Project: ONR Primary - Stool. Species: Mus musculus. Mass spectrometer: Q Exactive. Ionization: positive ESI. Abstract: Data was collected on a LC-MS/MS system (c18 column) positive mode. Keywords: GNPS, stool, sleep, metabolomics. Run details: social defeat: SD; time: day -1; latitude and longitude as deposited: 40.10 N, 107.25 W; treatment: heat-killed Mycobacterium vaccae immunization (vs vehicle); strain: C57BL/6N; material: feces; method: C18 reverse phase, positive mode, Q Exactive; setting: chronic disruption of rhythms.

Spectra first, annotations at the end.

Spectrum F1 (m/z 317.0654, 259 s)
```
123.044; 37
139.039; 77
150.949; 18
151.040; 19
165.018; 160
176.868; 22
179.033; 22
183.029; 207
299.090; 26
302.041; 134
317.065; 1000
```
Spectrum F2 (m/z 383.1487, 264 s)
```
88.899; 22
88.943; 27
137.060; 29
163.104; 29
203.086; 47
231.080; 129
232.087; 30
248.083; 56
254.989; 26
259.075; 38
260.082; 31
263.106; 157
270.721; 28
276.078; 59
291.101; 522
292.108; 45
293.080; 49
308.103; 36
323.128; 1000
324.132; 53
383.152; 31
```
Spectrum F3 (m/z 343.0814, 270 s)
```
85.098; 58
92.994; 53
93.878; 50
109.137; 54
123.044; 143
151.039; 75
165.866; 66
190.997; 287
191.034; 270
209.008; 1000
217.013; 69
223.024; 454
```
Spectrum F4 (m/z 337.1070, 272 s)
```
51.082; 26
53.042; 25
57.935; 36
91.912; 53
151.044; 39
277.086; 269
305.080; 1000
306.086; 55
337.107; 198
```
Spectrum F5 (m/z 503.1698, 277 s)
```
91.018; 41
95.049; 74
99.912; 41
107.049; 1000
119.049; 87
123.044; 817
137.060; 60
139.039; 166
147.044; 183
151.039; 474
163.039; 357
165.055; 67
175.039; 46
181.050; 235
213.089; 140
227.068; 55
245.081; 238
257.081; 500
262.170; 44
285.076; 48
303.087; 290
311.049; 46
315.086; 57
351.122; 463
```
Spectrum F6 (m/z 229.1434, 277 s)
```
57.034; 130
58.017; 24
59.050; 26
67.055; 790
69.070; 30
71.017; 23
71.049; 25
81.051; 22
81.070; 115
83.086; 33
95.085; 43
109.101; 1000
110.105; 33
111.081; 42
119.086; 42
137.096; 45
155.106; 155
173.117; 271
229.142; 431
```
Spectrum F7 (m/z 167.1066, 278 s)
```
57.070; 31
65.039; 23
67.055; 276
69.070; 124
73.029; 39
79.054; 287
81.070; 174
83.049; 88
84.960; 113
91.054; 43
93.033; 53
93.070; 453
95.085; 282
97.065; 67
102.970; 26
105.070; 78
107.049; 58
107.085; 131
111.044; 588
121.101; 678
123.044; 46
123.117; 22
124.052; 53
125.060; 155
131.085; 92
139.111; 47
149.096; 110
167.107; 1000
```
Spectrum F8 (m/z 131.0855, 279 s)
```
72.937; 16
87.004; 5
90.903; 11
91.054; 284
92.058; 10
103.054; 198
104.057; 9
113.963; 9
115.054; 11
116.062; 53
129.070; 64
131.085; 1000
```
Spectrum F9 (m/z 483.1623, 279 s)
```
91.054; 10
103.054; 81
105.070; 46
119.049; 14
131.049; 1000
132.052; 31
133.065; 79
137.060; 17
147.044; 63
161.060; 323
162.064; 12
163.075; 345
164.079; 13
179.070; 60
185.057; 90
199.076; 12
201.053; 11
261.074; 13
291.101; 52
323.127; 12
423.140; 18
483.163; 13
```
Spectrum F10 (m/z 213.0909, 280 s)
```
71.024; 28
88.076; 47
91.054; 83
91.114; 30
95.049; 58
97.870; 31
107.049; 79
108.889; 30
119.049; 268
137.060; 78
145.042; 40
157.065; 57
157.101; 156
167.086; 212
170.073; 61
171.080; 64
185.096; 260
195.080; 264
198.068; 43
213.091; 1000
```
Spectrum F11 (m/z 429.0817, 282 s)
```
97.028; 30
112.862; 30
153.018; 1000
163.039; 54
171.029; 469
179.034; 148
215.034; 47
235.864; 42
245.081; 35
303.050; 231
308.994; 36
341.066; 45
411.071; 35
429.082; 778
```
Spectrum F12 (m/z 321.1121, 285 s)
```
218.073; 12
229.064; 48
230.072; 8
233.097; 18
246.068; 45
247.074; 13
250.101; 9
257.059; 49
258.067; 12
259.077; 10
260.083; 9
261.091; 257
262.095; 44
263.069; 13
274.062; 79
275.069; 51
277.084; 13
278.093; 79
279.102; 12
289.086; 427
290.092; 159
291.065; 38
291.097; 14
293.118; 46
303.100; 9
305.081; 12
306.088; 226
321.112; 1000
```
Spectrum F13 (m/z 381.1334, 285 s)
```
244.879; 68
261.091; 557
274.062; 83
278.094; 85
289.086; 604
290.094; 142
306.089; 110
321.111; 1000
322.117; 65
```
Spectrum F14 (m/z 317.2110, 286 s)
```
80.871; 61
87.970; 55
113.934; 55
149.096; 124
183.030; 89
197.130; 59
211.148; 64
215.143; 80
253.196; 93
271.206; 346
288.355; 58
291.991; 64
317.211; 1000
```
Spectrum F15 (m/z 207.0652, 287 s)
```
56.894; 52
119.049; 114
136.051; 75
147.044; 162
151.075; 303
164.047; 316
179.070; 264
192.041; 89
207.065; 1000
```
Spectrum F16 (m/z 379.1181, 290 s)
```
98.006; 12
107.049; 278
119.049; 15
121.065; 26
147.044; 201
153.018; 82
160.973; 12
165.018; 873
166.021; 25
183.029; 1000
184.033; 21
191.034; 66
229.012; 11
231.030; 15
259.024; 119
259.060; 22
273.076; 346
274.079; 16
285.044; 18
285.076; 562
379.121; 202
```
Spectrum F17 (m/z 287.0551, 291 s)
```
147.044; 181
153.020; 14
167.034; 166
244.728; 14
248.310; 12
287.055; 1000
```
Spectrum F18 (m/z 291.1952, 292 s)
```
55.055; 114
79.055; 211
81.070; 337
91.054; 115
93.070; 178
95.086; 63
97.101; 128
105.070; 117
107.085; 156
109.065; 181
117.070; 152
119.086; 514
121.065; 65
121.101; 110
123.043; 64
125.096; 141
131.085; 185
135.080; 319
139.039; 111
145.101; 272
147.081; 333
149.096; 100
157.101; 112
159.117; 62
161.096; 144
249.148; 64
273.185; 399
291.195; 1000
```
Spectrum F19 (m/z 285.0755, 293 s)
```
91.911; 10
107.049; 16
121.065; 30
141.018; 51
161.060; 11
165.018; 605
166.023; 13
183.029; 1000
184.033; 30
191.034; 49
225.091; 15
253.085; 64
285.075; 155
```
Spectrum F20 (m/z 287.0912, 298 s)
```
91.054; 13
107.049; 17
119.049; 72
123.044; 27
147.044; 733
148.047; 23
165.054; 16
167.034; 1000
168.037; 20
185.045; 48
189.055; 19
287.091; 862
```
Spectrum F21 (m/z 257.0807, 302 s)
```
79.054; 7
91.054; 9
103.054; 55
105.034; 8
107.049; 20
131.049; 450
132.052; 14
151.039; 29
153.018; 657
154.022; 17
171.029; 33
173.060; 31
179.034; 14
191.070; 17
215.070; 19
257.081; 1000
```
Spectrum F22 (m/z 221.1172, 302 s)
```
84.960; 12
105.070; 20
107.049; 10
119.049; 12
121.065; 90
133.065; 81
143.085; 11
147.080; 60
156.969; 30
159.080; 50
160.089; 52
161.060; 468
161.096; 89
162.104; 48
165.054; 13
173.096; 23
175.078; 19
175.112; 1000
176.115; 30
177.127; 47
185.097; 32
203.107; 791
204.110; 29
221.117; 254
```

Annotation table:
F1 (317.0654): Ion formula C16H13O7+; adduct and structure open.
Peak formulas, by exact mass: 123.044 C7H7O2+; 139.039 C7H7O3+; 165.018 C8H5O4+; 179.033 C9H7O4+; 183.029 C8H7O5+; 302.041 C15H10O7+•; 317.065 precursor
F2 (383.1487): Ion formula C22H23O6+; adduct and structure open.
Peak formulas, by exact mass: 203.086 C16H11+; 231.080 C17H11O+; 263.106 C18H15O2+; 291.101 C19H15O3+ (C3H8O3 lost); 293.080 C18H13O4+ (C4H10O2 lost); 323.128 C20H19O4+ (C2H4O2 lost); 383.152 precursor
F3 (343.0814): Ion formula probably C18H15O7+.
Peak formulas, by exact mass: 123.044 C7H7O2+; 151.039 C8H7O3+; 191.034 C10H7O4+; 209.008 C9H5O6+; 223.024 C10H7O6+
F4 (337.1070): Ion formula C20H17O5+; adduct and structure open.
Chance of each structure for C20H18O6 [M+H-H2O]+: 3-Hydroxyterphenyllin, COc1cc(-c2ccc(O)cc2)c(OC)c(O)c1-c1ccc(O)c(O)c1 (17%); other (83%)
Peak formulas, by exact mass: 277.086 C18H13O3+ (C2H4O2 lost); 305.080 C19H13O4+ (CH4O lost); 337.107 precursor
F5 (503.1698): Likely formula C29H26O8 ([M+H]+, ion C29H27O8+). Likely class: Diarylheptanoids.
Peak formulas, by exact mass: 95.049 C6H7O+; 107.049 C7H7O+; 119.049 C8H7O+; 123.044 C7H7O2+; 137.060 C8H9O2+; 139.039 C7H7O3+; 147.044 C9H7O2+; 151.039 C8H7O3+; 163.039 C9H7O3+; 165.055 C9H9O3+; 175.039 C10H7O3+; 181.050 C9H9O4+; 245.081 C14H13O4+; 257.081 C15H13O4+; 285.076 C16H13O5+; 303.087 C16H15O6+; 315.086 C17H15O6+; 351.122 C21H19O5+
F6 (229.1434): Likely formula C12H20O4 ([M+H]+, ion C12H21O4+).
Peak formulas, by exact mass: 57.034 C3H5O+; 67.055 C5H7+; 81.070 C6H9+; 95.085 C7H11+; 109.101 C8H13+; 111.081 C7H11O+; 119.086 C9H11+; 137.096 C9H13O+ (C3H8O3 lost); 155.106 C9H15O2+ (C3H6O2 lost); 173.117 C9H17O3+ (C3H4O lost); 229.142 precursor
F7 (167.1066): Likely formula C10H14O2 ([M+H]+, ion C10H15O2+).
Peak formulas, by exact mass: 57.070 C4H9+; 67.055 C5H7+; 69.070 C5H9+ (C5H6O2 lost); 73.029 C3H5O2+ (C7H10 lost); 79.054 C6H7+ (C4H8O2 lost); 81.070 C6H9+ (C4H6O2 lost); 83.049 C5H7O+ (C5H8O lost); 91.054 C7H7+ (C3H8O2 lost); 93.033 C6H5O+ (C4H10O lost); 93.070 C7H9+ (C3H6O2 lost); 95.085 C7H11+ (C3H4O2 lost); 97.065 C6H9O+ (C4H6O lost); 105.070 C8H9+ (C2H6O2 lost); 107.049 C7H7O+ (C3H8O lost); 107.085 C8H11+ (C2H4O2 lost); 111.044 C6H7O2+ (C4H8 lost); 121.101 C9H13+ (CH2O2 lost); 123.044 C7H7O2+ (C3H8 lost); 125.060 C7H9O2+ (C3H6 lost); 131.085 C10H11+ (2 H2O lost); 139.111 C9H15O+ (CO lost); 149.096 C10H13O+ (H2O lost); 167.107 precursor
F8 (131.0855): Ion formula C10H11+; adduct and structure open.
Peak formulas, by exact mass: 91.054 C7H7+ (C3H4 lost); 103.054 C8H7+ (C2H4 lost); 116.062 C9H8+•; 131.085 precursor
F9 (483.1623): Likely formula C24H28O9 ([M+Na]+, ion C24H28NaO9+). Likely class: Phenols.
Chance of each structure for C24H28O9 [M+Na]+: COc1cc(C(O)C(COC(C)=O)Oc2ccc(C=CCOC(C)=O)cc2OC)ccc1O (50%); COc1cc(C(O)C(COC(C)=O)Oc2ccc(C=CCOC(C)=O)cc2)cc(OC)c1O (4%); other (46%)
Peak formulas, by exact mass: 103.054 C8H7+; 105.070 C8H9+; 131.049 C9H7O+; 133.065 C9H9O+; 147.044 C9H7O2+; 161.060 C10H9O2+; 163.075 C10H11O2+; 179.070 C10H11O3+; 185.057 C10H10NaO2+; 291.101 C19H15O3+; 483.163 precursor
F10 (213.0909): Ion formula C14H13O2+; adduct and structure open.
Peak formulas, by exact mass: 91.054 C7H7+; 95.049 C6H7O+; 107.049 C7H7O+; 119.049 C8H7O+ (C6H6O lost); 137.060 C8H9O2+ (C6H4 lost); 157.065 C11H9O+ (C3H4O lost); 157.101 C12H13+ (C2O2 lost); 167.086 C13H11+ (CH2O2 lost); 170.073 C12H10O+•; 171.080 C12H11O+ (C2H2O lost); 185.096 C13H13O+ (CO lost); 195.080 C14H11O+ (H2O lost); 198.068 C13H10O2+•; 213.091 precursor
F11 (429.0817): Ion formula probably C21H17O10+.
Peak formulas, by exact mass: 153.018 C7H5O4+; 163.039 C9H7O3+; 171.029 C7H7O5+; 179.034 C9H7O4+; 215.034 C12H7O4+; 303.050 C15H11O7+; 341.066 C18H13O7+ (C3H4O3 lost); 429.082 precursor
F12 (321.1121): Ion formula C20H17O4+; adduct and structure open. Possibly an in-source product of F13.
Peak formulas, by exact mass: 229.064 C17H9O+ (C3H8O3 lost); 233.097 C17H13O+ (C3H4O3 lost); 246.068 C17H10O2+•; 261.091 C18H13O2+ (C2H4O2 lost); 274.062 C18H10O3+•; 278.093 C18H14O3+•; 289.086 C19H13O3+ (CH4O lost); 291.065 C18H11O4+ (C2H6 lost); 293.118 C19H17O3+ (CO lost); 306.088 C19H14O4+•; 321.112 precursor
F13 (381.1334): Ion formula C22H21O6+; adduct and structure open.
Peak formulas, by exact mass: 261.091 C18H13O2+; 289.086 C19H13O3+ (C3H8O3 lost); 290.094 C19H14O3+•; 306.089 C19H14O4+•; 321.111 C20H17O4+ (C2H4O2 lost)
F14 (317.2110): Ion formula C20H29O3+; adduct and structure open.
Peak formulas, by exact mass: 149.096 C10H13O+; 211.148 C16H19+; 215.143 C15H19O+; 253.196 C19H25+ (CH2O2 + H2O lost); 271.206 C19H27O+ (CH2O2 lost); 317.211 precursor
F15 (207.0652): Ion formula C11H11O4+; adduct and structure open.
Peak formulas, by exact mass: 119.049 C8H7O+ (C3H4O3 lost); 147.044 C9H7O2+ (C2H4O2 lost); 151.075 C9H11O2+ (C2O2 lost); 164.047 C9H8O3+•; 179.070 C10H11O3+ (CO lost); 192.041 C10H8O4+•; 207.065 precursor
F16 (379.1181): Likely formula C22H18O6 ([M+H]+, ion C22H19O6+). Likely class: Diarylheptanoids.
Chance of each structure for C22H18O6 [M+H]+: Phelligrin A, O=C1CC(c2ccc(O)cc2)Oc2cc(O)c(Cc3ccccc3O)c(O)c21 (13%); O=C1CC(c2ccc(O)cc2)Oc2c(Cc3ccccc3O)c(O)cc(O)c21 (in silico) (4%); other (83%)
Peak formulas, by exact mass: 107.049 C7H7O+; 147.044 C9H7O2+; 153.018 C7H5O4+; 165.018 C8H5O4+; 183.029 C8H7O5+; 191.034 C10H7O4+; 259.024 C13H7O6+; 273.076 C15H13O5+; 285.076 C16H13O5+ (C6H6O lost); 379.121 precursor
F17 (287.0551): Ion formula C15H11O6+; adduct and structure open.
Peak formulas, by exact mass: 147.044 C9H7O2+; 167.034 C8H7O4+; 287.055 precursor
F18 (291.1952): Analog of FA 18:4;O; mass difference -2.0157, -H2. Ion C18H27O3+, neutral C18H26O3. Reads as two fewer hydrogens (one more ring or double bond). The formula is firmer than the structure.
Peak formulas, by exact mass: 55.055 C4H7+; 79.055 C6H7+; 81.070 C6H9+; 91.054 C7H7+; 93.070 C7H9+; 95.086 C7H11+; 97.101 C7H13+; 105.070 C8H9+; 107.085 C8H11+; 109.065 C7H9O+; 117.070 C9H9+; 119.086 C9H11+; 121.065 C8H9O+; 121.101 C9H13+; 125.096 C8H13O+; 131.085 C10H11+; 135.080 C9H11O+; 145.101 C11H13+; 147.081 C10H11O+; 149.096 C10H13O+; 157.101 C12H13+; 159.117 C12H15+; 161.096 C11H13O+; 273.185 C18H25O2+ (H2O lost); 291.195 precursor
F19 (285.0755): Ion formula C16H13O5+; adduct and structure open. Possibly an in-source product of F16.
Peak formulas, by exact mass: 141.018 C6H5O4+; 165.018 C8H5O4+; 183.029 C8H7O5+; 191.034 C10H7O4+ (C6H6O lost); 285.075 precursor
F20 (287.0912): C16H14O5, seen as [M+H]+. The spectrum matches Sakuranetin, COc1cc(O)c2c(c1)OC(c1ccc(O)cc1)CC2=O (MSI level 2). Compound class: Flavonoids.
Peak formulas, by exact mass: 91.054 C7H7+ benzyl/tropylium; 107.049 C7H7O+; 119.049 C8H7O+; 123.044 C7H7O2+; 147.044 C9H7O2+; 165.054 C9H9O3+; 167.034 C8H7O4+; 287.091 precursor
F21 (257.0807): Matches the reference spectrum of Pinocembrin. Formula C15H12O4, ion [M+H]+, structure O=C1CC(c2ccccc2)Oc2cc(O)cc(O)c21. Class: Phenylpropanoids and polyketides / Flavonoids.
Peak formulas, by exact mass: 103.054 C8H7+; 107.049 C7H7O+; 131.049 C9H7O+; 151.039 C8H7O3+; 153.018 C7H5O4+; 173.060 C11H9O2+ (C4H4O2 lost); 179.034 C9H7O4+ (piece *C1CC(=O)c2c(O)cc(O)cc2O1); 191.070 C11H11O3+ (C4H2O lost); 215.070 C13H11O3+ (C2H2O lost); 257.081 precursor
F22 (221.1172): Likely formula C13H16O3 ([M+H]+, ion C13H17O3+). Likely class: Benzofurans.
Chance of each structure for C13H16O3 [M+H]+: 8-methoxy-3-propyl-3,4-dihydroisochromen-1-one, CCCC1Cc2cccc(OC)c2C(=O)O1 (10%); 3-butyl-6-methoxy-3H-2-benzofuran-1-one, CCCCC1OC(=O)c2cc(OC)ccc21 (10%); 3-butyl-4-methoxy-3H-2-benzofuran-1-one, CCCCC1OC(=O)c2cccc(OC)c21 (6%); 3,3-diethyl-5-methoxy-2-benzofuran-1-one, CCC1(CC)OC(=O)c2ccc(OC)cc21 (5%); 3-butyl-5-methoxy-3H-2-benzofuran-1-one, CCCCC1OC(=O)c2ccc(OC)cc21 (in silico) (4%); other (65%)
Peak formulas, by exact mass: 121.065 C8H9O+; 133.065 C9H9O+ (C4H8O2 lost); 147.080 C10H11O+ (C3H6O2 lost); 159.080 C11H11O+ (C2H6O2 lost); 161.060 C10H9O2+ (C3H8O lost); 161.096 C11H13O+ (C2H4O2 lost); 175.112 C12H15O+ (CH2O2 lost); 177.127 C12H17O+ (CO2 lost); 203.107 C13H15O2+ (H2O lost); 221.117 precursor
